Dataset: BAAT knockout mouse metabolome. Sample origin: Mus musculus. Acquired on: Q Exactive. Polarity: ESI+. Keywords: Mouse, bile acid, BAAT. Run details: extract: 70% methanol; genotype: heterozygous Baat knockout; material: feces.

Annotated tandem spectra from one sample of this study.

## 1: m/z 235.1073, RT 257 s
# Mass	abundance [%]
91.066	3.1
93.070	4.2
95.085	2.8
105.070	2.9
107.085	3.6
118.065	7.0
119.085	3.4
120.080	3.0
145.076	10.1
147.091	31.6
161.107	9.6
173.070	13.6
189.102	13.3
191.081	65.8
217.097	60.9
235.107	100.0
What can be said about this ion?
The ion is C12H15N2O3+.
Assigned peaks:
  235.107 precursor
  217.097 C12H13N2O2+
  191.081 C10H11N2O2+
  189.102 C11H13N2O+
  173.070 C10H9N2O+
  161.107 C10H13N2+
  147.091 C9H11N2+
  145.076 C9H9N2+
  120.080 C8H10N+
  119.085 C9H11+
  118.065 C8H8N+
  107.085 C8H11+
  105.070 C8H9+
  95.085 C7H11+
  93.070 C7H9+

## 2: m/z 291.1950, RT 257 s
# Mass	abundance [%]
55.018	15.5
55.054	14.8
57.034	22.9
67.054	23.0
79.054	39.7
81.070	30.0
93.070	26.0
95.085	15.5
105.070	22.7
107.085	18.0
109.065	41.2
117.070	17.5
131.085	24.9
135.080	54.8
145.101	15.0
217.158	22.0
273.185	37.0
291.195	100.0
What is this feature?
The ion is C18H27O3+.
Assigned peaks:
  291.195 precursor
  273.185 C18H25O2+
  217.158 C15H21O+
  145.101 C11H13+
  135.080 C9H11O+
  131.085 C10H11+
  117.070 C9H9+
  109.065 C7H9O+
  107.085 C8H11+
  105.070 C8H9+
  95.085 C7H11+
  93.070 C7H9+
  81.070 C6H9+
  79.054 C6H7+
  67.054 C5H7+
  57.034 C3H5O+
  55.054 C4H7+
  55.018 C3H3O+

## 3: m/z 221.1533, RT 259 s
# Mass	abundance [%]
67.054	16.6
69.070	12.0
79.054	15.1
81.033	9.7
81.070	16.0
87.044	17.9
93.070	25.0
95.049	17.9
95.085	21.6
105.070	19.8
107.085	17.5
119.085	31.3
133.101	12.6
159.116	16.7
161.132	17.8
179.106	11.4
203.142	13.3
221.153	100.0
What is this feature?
The ion is C14H21O2+.
Assigned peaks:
  221.153 precursor
  203.142 C14H19O+
  179.106 C11H15O2+
  161.132 C12H17+
  159.116 C12H15+
  133.101 C10H13+
  119.085 C9H11+
  107.085 C8H11+
  105.070 C8H9+
  95.085 C7H11+
  95.049 C6H7O+
  93.070 C7H9+
  87.044 C4H7O2+
  81.070 C6H9+
  81.033 C5H5O+
  79.054 C6H7+
  69.070 C5H9+
  67.054 C5H7+
